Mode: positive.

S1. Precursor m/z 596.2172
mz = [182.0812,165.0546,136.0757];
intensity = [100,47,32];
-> Formula only (level 4): ion C24H38NO16+; adduct uncertain. It comes off at 4.3 min.
Peak assignments: m/z 165.0546 C9H9O3+; m/z 182.0812 C9H12NO3+

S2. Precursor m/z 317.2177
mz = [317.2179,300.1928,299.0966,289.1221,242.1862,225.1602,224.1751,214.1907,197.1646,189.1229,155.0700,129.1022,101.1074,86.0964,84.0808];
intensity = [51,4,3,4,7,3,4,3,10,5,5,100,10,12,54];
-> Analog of H-Lys-Leu-OH (CC(C)CC(NC(=O)C(N)CCCCN)C(=O)O); mass difference +57.0215, +C2H3NO. So [M+H]+ of C14H28N4O4. The scaffold is a hypothesis. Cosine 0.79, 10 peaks. It comes off at 4.3 min.
Peak assignments: m/z 84.0808 C5H10N+; m/z 86.0964 C5H12N+; m/z 101.1074 C5H13N2+; m/z 129.1022 C6H13N2O+ (loss of C8H16N2O3); m/z 189.1229 C8H17N2O3+ (loss of C6H12N2O); m/z 197.1646 C11H21N2O+ (loss of C3H8N2O3); m/z 225.1602 C12H21N2O2+ (loss of C2H8N2O2); m/z 242.1862 C12H24N3O2+ (loss of C2H5NO2); m/z 300.1928 C14H26N3O4+ (loss of NH3); m/z 317.2179 C14H29N4O4+ (precursor)

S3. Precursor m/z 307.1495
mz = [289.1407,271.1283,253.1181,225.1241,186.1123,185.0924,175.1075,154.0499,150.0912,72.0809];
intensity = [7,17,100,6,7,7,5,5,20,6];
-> Ion C12H23N2O7+, likely [M+H]+ of C12H22N2O7; structure open. It comes off at 4.4 min.
Peak assignments: m/z 72.0809 C4H10N+; m/z 150.0912 C9H12NO+ (loss of C3H11NO6); m/z 154.0499 C7H8NO3+ (loss of C5H15NO4); m/z 175.1075 C7H15N2O3+ (loss of C5H8O4); m/z 185.0924 C8H13N2O3+ (loss of C4H10O4); m/z 186.1123 C9H16NO3+ (loss of C3H7NO4); m/z 225.1241 C11H17N2O3+ (loss of CH6O4); m/z 253.1181 C12H17N2O4+ (loss of 3 H2O); m/z 271.1283 C12H19N2O5+ (loss of 2 H2O)

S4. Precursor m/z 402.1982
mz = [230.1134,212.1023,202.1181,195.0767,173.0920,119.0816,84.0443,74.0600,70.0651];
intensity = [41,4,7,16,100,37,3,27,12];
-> Ion C16H28N5O7+, likely [M+H]+ of C16H27N5O7; structure open. Likely class: Carboxylic acids and derivatives. It comes off at 4.4 min.
Possible structures for C16H27N5O7 [M+H]+ (probability): 19% CC(O)C(N)C(=O)NC(CCC(N)=O)C(=O)N1CCCC1C(=O)NCC(=O)O (in silico); 81% not listed
Peak assignments: m/z 70.0651 C4H8N+; m/z 74.0600 C3H8NO+; m/z 119.0816 C4H11N2O2+; m/z 173.0920 C7H13N2O3+; m/z 195.0767 C9H11N2O3+; m/z 202.1181 C8H16N3O3+; m/z 230.1134 C9H16N3O4+ (loss of C7H12N2O3)

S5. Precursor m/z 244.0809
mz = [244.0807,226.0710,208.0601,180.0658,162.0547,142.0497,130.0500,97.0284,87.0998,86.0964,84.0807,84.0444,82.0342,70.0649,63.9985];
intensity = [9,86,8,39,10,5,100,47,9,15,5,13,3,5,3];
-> Ion C10H14NO6+, likely [M+H]+ of C10H13NO6; structure open. Likely class: Carboxylic acids and derivatives. It comes off at 4.4 min.
Peak assignments: m/z 70.0649 C4H8N+ (loss of C6H6O6); m/z 84.0444 C4H6NO+ (loss of C6H8O5); m/z 84.0807 C5H10N+ (loss of C5H4O6); m/z 97.0284 C5H5O2+ (loss of C5H9NO4); m/z 130.0500 C5H8NO3+ (loss of C5H6O3); m/z 142.0497 C6H8NO3+ (loss of C4H6O3); m/z 162.0547 C9H8NO2+ (loss of CH6O4); m/z 180.0658 C9H10NO3+ (loss of CH2O2 + H2O); m/z 208.0601 C10H10NO4+ (loss of 2 H2O); m/z 226.0710 C10H12NO5+ (loss of H2O); m/z 244.0807 C10H14NO6+ (precursor)

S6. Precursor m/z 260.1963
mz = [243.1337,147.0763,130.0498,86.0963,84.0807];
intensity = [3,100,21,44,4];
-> Ion C12H26N3O3+, likely [M+H]+ of C12H25N3O3; structure open. Likely class: Carboxylic acids and derivatives. It comes off at 4.5 min.
Peak assignments: m/z 86.0963 C5H12N+ (loss of C7H14N2O3); m/z 130.0498 C5H8NO3+ (loss of C7H18N2); m/z 147.0763 C5H11N2O3+ (loss of C7H15N)

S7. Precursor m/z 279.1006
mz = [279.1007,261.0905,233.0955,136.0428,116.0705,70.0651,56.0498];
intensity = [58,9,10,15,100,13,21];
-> Ion C10H19N2O5S+, likely [M+H]+ of C10H18N2O5S; structure open. Likely class: Carboxylic acids and derivatives. It comes off at 4.5 min.
Possible structures for C10H18N2O5S [M+H]+ (probability): 19% CS(=O)(=O)CCC(N)C(=O)N1CCCC1C(=O)O (in silico); 81% not listed
Peak assignments: m/z 56.0498 C3H6N+; m/z 70.0651 C4H8N+; m/z 116.0705 C5H10NO2+ (loss of C5H9NO3S); m/z 136.0428 C4H10NO2S+ (loss of C6H9NO3); m/z 233.0955 C9H17N2O3S+ (loss of CH2O2); m/z 261.0905 C10H17N2O4S+ (loss of H2O); m/z 279.1007 C10H19N2O5S+ (precursor)

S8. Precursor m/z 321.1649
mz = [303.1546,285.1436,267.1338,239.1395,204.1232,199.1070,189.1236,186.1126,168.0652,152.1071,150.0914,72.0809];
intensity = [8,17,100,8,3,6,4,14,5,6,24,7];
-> Ion C13H25N2O7+, likely [M+H]+ of C13H24N2O7; structure open. It comes off at 4.6 min.
Peak assignments: m/z 72.0809 C4H10N+; m/z 150.0914 C9H12NO+ (loss of C4H13NO6); m/z 152.1071 C9H14NO+ (loss of C4H11NO6); m/z 168.0652 C8H10NO3+ (loss of C5H15NO4); m/z 186.1126 C9H16NO3+ (loss of C4H9NO4); m/z 189.1236 C8H17N2O3+ (loss of C5H8O4); m/z 199.1070 C9H15N2O3+ (loss of C4H10O4); m/z 239.1395 C12H19N2O3+ (loss of CH6O4); m/z 267.1338 C13H19N2O4+ (loss of 3 H2O); m/z 285.1436 C13H21N2O5+ (loss of 2 H2O); m/z 303.1546 C13H23N2O6+ (loss of H2O)

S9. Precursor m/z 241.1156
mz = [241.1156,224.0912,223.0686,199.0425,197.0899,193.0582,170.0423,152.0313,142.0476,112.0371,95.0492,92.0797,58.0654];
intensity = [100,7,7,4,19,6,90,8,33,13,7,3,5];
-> Composition C9H18N2NaO4+; not identified further. This ion alone may not settle the call. It comes off at 4.7 min.
Peak assignments: m/z 58.0654 C3H8N+ (loss of C6H10NNaO4); m/z 95.0492 C6H7O+ (loss of C3H11N2NaO3); m/z 112.0371 C3H7NNaO2+ (loss of C6H11NO2); m/z 142.0476 C4H9NNaO3+ (loss of C5H9NO); m/z 152.0313 C5H7NNaO3+ (loss of C4H11NO); m/z 170.0423 C5H9NNaO4+ (loss of C4H9N); m/z 197.0899 C7H14N2NaO3+ (loss of C2H4O); m/z 241.1156 C9H18N2NaO4+ (precursor)

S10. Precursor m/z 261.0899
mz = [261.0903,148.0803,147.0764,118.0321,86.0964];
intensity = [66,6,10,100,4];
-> Ion formula probably C10H17N2O4S+. This ion alone may not settle the call. It comes off at 4.7 min.
Peak assignments: m/z 118.0321 C4H8NOS+ (loss of C6H9NO3); m/z 147.0764 C5H11N2O3+ (loss of C5H6OS); m/z 261.0903 C10H17N2O4S+ (precursor)

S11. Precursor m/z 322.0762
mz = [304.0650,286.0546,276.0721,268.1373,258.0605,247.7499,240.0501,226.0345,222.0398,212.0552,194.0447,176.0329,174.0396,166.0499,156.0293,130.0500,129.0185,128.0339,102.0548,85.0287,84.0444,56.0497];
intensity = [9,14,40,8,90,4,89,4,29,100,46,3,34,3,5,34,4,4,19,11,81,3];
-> Ion C11H16NO10+, likely [M+H]+ of C11H15NO10; structure open. Likely class: Carboxylic acids and derivatives. It comes off at 4.7 min.
Possible structures for C11H15NO10 [M+H]+ (probability): 37% O=C(O)CCC(NC(=O)CC(O)(CC(=O)O)C(=O)O)C(=O)O; 11% O=C(O)CCC(NC(=O)C(O)(CC(=O)O)CC(=O)O)C(=O)O; 6% NC(CCC(=O)O)C(=O)OC(CC(=O)O)(CC(=O)O)C(=O)O; 46% not listed
Peak assignments: m/z 84.0444 C4H6NO+; m/z 85.0287 C4H5O2+; m/z 102.0548 C4H8NO2+; m/z 130.0500 C5H8NO3+ (loss of C6H8O7); m/z 156.0293 C6H6NO4+ (loss of C5H10O6); m/z 174.0396 C6H8NO5+ (loss of C5H8O5); m/z 194.0447 C9H8NO4+ (loss of C2H8O6); m/z 212.0552 C9H10NO5+ (loss of C2H6O5); m/z 222.0398 C10H8NO5+ (loss of CH8O5); m/z 240.0501 C10H10NO6+ (loss of CH6O4); m/z 258.0605 C10H12NO7+ (loss of CH2O2 + H2O); m/z 276.0721 C10H14NO8+ (loss of CH2O2)

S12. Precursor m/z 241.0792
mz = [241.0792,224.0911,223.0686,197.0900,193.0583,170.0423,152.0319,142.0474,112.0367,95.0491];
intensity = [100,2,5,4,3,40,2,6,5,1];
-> Ion C8H14N2NaO5+, likely [M+Na]+ of C8H14N2O5; structure open. Likely class: Carboxylic acids and derivatives. It comes off at 4.7 min.
Possible structures for C8H14N2O5 [M+Na]+ (probability): 25% Alanine glutamate, CC(N)C(=O)NC(CCC(=O)O)C(=O)O; 24% r-glutamyl alanine, CC(NC(=O)C(N)CCC(=O)O)C(=O)O; 5% CC(NC(=O)CCC(N)C(=O)O)C(=O)O; 46% not listed
Peak assignments: m/z 112.0367 C3H7NNaO2+ (loss of C5H7NO3); m/z 142.0474 C4H9NNaO3+ (loss of C4H5NO2); m/z 152.0319 C5H7NNaO3+ (loss of C3H7NO2); m/z 170.0423 C5H9NNaO4+ (loss of C3H5NO); m/z 193.0583 C7H10N2NaO3+ (loss of CH4O2); m/z 197.0900 C7H14N2NaO3+ (loss of CO2); m/z 223.0686 C8H12N2NaO4+ (loss of H2O); m/z 241.0792 C8H14N2NaO5+ (precursor)

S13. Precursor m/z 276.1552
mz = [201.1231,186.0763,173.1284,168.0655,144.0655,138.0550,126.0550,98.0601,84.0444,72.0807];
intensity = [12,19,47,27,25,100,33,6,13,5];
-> Ion C11H22N3O5+, likely [M+H]+ of C11H21N3O5; structure open. It comes off at 4.8 min.
Peak assignments: m/z 72.0807 C4H10N+; m/z 84.0444 C4H6NO+ (loss of C7H16N2O4); m/z 98.0601 C5H8NO+ (loss of C6H14N2O4); m/z 126.0550 C6H8NO2+ (loss of C5H14N2O3); m/z 138.0550 C7H8NO2+ (loss of C4H14N2O3); m/z 144.0655 C6H10NO3+ (loss of C5H12N2O2); m/z 168.0655 C8H10NO3+ (loss of C3H12N2O2); m/z 173.1284 C8H17N2O2+ (loss of C3H5NO3); m/z 186.0763 C8H12NO4+ (loss of C3H10N2O); m/z 201.1231 C9H17N2O3+ (loss of C2H5NO2)

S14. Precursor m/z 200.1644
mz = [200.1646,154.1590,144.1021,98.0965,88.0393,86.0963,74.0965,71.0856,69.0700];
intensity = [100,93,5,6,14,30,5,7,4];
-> Ion C11H22NO2+, likely [M+H]+ of C11H21NO2; structure open. It comes off at 5.0 min.
Peak assignments: m/z 71.0856 C5H11+ (loss of C6H11NO2); m/z 74.0965 C4H12N+ (loss of C7H10O2); m/z 86.0963 C5H12N+ (loss of C6H10O2); m/z 88.0393 C3H6NO2+ (loss of C8H16); m/z 98.0965 C6H12N+ (loss of C5H10O2); m/z 144.1021 C7H14NO2+ (loss of C4H8); m/z 154.1590 C10H20N+ (loss of CH2O2); m/z 200.1646 C11H22NO2+ (precursor)

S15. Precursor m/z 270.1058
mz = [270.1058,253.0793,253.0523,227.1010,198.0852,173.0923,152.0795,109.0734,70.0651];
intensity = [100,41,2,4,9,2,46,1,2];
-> Ion C9H17N3NaO5+, likely [M+Na]+ of C9H17N3O5; structure open. Likely class: Carboxylic acids and derivatives. It comes off at 5.0 min.
Possible structures for C9H17N3O5 [M+Na]+ (probability): 13% CC(O)C(=O)NC(CCCNC(N)=O)C(=O)O (in silico); 87% not listed
Peak assignments: m/z 152.0795 C5H11N3NaO+ (loss of C4H6O4); m/z 173.0923 C7H13N2O3+ (loss of C2H4NNaO2); m/z 198.0852 C6H13N3NaO3+ (loss of C3H4O2); m/z 227.1010 C8H16N2NaO4+ (loss of HNCO); m/z 253.0793 C9H14N2NaO5+ (loss of NH3); m/z 270.1058 C9H17N3NaO5+ (precursor)

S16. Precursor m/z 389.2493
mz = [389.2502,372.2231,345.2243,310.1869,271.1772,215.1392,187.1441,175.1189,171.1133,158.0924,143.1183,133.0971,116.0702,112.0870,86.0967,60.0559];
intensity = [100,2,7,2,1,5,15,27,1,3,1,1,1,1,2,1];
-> Ion C16H33N6O5+, likely [M+H]+ of C16H32N6O5; structure open. Likely class: Polypeptides. It comes off at 5.0 min.
Peak assignments: m/z 86.0967 C5H12N+; m/z 116.0702 C5H10NO2+; m/z 133.0971 C5H13N2O2+; m/z 158.0924 C6H12N3O2+; m/z 175.1189 C6H15N4O2+; m/z 187.1441 C9H19N2O2+; m/z 215.1392 C10H19N2O3+ (loss of C6H14N4O2); m/z 271.1772 C12H23N4O3+ (loss of C4H10N2O2); m/z 310.1869 C14H24N5O3+ (loss of C2H9NO2); m/z 345.2243 C14H29N6O4+ (loss of C2H4O); m/z 372.2231 C16H30N5O5+ (loss of NH3); m/z 389.2502 C16H33N6O5+ (precursor)

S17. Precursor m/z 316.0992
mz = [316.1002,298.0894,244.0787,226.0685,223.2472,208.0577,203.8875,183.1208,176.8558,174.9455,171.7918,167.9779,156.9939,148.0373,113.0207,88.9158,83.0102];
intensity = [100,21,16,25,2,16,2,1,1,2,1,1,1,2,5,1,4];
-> Tentative: N-Acetylmuramic Acid (C11H19NO8, [M+Na]+), CC(=O)NC1C(O)OC(CO)C(O)C1OC(C)C(=O)O, or a close isomer. Belongs to Organic oxygen compounds / Organooxygen compounds. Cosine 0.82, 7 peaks. It comes off at 5.0 min.
Peak assignments: m/z 83.0102 C2H4NaO2+; m/z 113.0207 C3H6NaO3+; m/z 148.0373 C6H7NNaO2+ (loss of C5H12O6); m/z 208.0577 C8H11NNaO4+ (loss of C3H8O4); m/z 226.0685 C8H13NNaO5+ (loss of C3H6O3); m/z 244.0787 C8H15NNaO6+ (loss of C3H4O2); m/z 298.0894 C11H17NNaO7+ (loss of H2O); m/z 316.1002 C11H19NNaO8+ (precursor)

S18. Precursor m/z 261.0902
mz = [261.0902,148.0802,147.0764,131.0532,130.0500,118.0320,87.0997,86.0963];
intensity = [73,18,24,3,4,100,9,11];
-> Formula C10H16N2O4S ([M+H]+), rings plus double bonds: 4. No structure assigned. It comes off at 5.0 min.
Peak assignments: m/z 86.0963 C5H12N+ (loss of C5H5NO4S); m/z 118.0320 C4H8NOS+ (loss of C6H9NO3); m/z 147.0764 C5H11N2O3+ (loss of C5H6OS); m/z 261.0902 C10H17N2O4S+ (precursor)

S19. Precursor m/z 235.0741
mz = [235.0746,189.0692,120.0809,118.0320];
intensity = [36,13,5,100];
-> Ion C8H15N2O4S+, likely [M+H]+ of C8H14N2O4S; structure open. It comes off at 5.1 min.
Possible structures for C8H14N2O4S [M+H]+ (probability): 14% CC(NC(=O)C1C[S+]([O-])CCN1)C(=O)O (in silico); 86% not listed
Peak assignments: m/z 118.0320 C4H8NOS+ (loss of C4H7NO3); m/z 120.0809 C8H10N+ (loss of H5NO4S); m/z 189.0692 C7H13N2O2S+ (loss of CH2O2); m/z 235.0746 C8H15N2O4S+ (precursor)

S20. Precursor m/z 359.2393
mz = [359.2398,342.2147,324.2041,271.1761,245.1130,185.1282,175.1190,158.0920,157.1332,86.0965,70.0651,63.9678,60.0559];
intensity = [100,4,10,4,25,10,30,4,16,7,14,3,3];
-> Ion C15H31N6O4+, likely [M+H]+ of C15H30N6O4; structure open. It comes off at 5.2 min.
Peak assignments: m/z 70.0651 C4H8N+; m/z 86.0965 C5H12N+; m/z 157.1332 C8H17N2O+; m/z 158.0920 C6H12N3O2+; m/z 175.1190 C6H15N4O2+ (loss of C9H16N2O2); m/z 185.1282 C9H17N2O2+ (loss of C6H14N4O2); m/z 271.1761 C12H23N4O3+ (loss of C3H8N2O); m/z 324.2041 C15H26N5O3+ (loss of H2O + NH3); m/z 342.2147 C15H28N5O4+ (loss of NH3); m/z 359.2398 C15H31N6O4+ (precursor)

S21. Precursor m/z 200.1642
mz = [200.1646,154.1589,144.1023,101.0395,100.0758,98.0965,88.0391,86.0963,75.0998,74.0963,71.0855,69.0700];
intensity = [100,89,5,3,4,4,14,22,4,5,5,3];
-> Ion C11H22NO2+, likely [M+H]+ of C11H21NO2; structure open. Likely class: Carboxylic acids and derivatives. It comes off at 5.3 min.
Peak assignments: m/z 71.0855 C5H11+ (loss of C6H11NO2); m/z 74.0963 C4H12N+ (loss of C7H10O2); m/z 86.0963 C5H12N+ (loss of C6H10O2); m/z 88.0391 C3H6NO2+ (loss of C8H16); m/z 98.0965 C6H12N+ (loss of C5H10O2); m/z 100.0758 C5H10NO+ (loss of C6H12O); m/z 144.1023 C7H14NO2+ (loss of C4H8); m/z 154.1589 C10H20N+ (loss of CH2O2); m/z 200.1646 C11H22NO2+ (precursor)

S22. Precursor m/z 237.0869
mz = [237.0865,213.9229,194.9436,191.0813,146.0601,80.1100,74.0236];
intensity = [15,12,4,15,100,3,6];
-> Composition C11H13N2O4+; not identified further. It comes off at 5.4 min.
Possible structures for C11H12N2O4 [M+H]+ (probability): 18% 3-(3-hydroxy-2-oxo-2,3-dihydro-1H-indol-3-yl)-alanine, NC(CC1(O)C(=O)Nc2ccccc21)C(=O)O; 6% O=C(O)C(Cc1c[nH]c2ccc(O)cc12)NO; 4% Formylkynurenine, NC(CC(=O)c1ccccc1NC=O)C(=O)O; 72% not listed
Peak assignments: m/z 74.0236 C2H4NO2+ (loss of C9H9NO2); m/z 146.0601 C9H8NO+ (loss of C2H5NO3); m/z 191.0813 C10H11N2O2+ (loss of CH2O2); m/z 237.0865 C11H13N2O4+ (precursor)

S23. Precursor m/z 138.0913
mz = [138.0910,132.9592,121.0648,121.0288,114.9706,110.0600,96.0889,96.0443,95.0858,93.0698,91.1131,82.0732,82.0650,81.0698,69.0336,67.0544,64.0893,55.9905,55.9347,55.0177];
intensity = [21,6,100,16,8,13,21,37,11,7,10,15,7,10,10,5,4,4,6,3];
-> Ion C8H12NO+, likely [M+H]+ of C8H11NO; structure open. It comes off at 5.5 min.
Possible structures for C8H11NO [M+H]+ (probability): 37% Tyramine, NCCc1ccc(O)cc1; 4% m-Tyramine, NCCc1cccc(O)c1; 59% not listed
Peak assignments: m/z 67.0544 C5H7+ (loss of C3H5NO); m/z 69.0336 C4H5O+ (loss of C4H7N); m/z 81.0698 C6H9+ (loss of C2H3NO); m/z 82.0650 C5H8N+ (loss of C3H4O); m/z 93.0698 C7H9+ (loss of CH3NO); m/z 95.0858 C7H11+ (loss of HNCO); m/z 96.0443 C5H6NO+ (loss of C3H6); m/z 110.0600 C6H8NO+ (loss of C2H4); m/z 121.0648 C8H9O+ (loss of NH3); m/z 138.0910 C8H12NO+ (precursor)

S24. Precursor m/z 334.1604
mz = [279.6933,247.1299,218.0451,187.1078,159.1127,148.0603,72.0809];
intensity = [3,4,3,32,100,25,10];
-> Ion C13H24N3O7+, likely [M+H]+ of C13H23N3O7; structure open. It comes off at 5.6 min.
Possible structures for C13H23N3O7 [M+H]+ (probability): 54% Ser-Val-Glu, CC(C)C(NC(=O)C(N)CO)C(=O)NC(CCC(=O)O)C(=O)O; 3% Val-Ser-Glu, CC(C)C(N)C(=O)NC(CO)C(=O)NC(CCC(=O)O)C(=O)O; 43% not listed
Peak assignments: m/z 72.0809 C4H10N+; m/z 148.0603 C5H10NO4+ (loss of C8H14N2O3); m/z 159.1127 C7H15N2O2+ (loss of C6H9NO5); m/z 187.1078 C8H15N2O3+ (loss of C5H9NO4)

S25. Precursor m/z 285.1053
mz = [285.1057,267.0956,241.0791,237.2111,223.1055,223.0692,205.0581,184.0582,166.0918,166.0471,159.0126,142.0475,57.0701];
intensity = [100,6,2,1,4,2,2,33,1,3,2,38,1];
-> Ion C10H18N2NaO6+, likely [M+Na]+ of C10H18N2O6; structure open. Likely class: Carboxylic acids and derivatives. It comes off at 5.7 min.
Peak assignments: m/z 142.0475 C4H9NNaO3+ (loss of C6H9NO3); m/z 166.0471 C6H9NNaO3+ (loss of C4H9NO3); m/z 184.0582 C6H11NNaO4+ (loss of C4H7NO2); m/z 223.0692 C8H12N2NaO4+ (loss of C2H6O2); m/z 223.1055 C9H16N2NaO3+ (loss of CH2O3); m/z 241.0791 C8H14N2NaO5+ (loss of C2H4O); m/z 267.0956 C10H16N2NaO5+ (loss of H2O); m/z 285.1057 C10H18N2NaO6+ (precursor)

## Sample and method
Organism or sample type: Homo sapiens
Material: vaginal fluid
Method: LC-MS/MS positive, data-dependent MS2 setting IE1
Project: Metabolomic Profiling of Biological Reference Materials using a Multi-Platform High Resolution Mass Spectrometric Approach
Keywords: Metabolomics, Biofluid
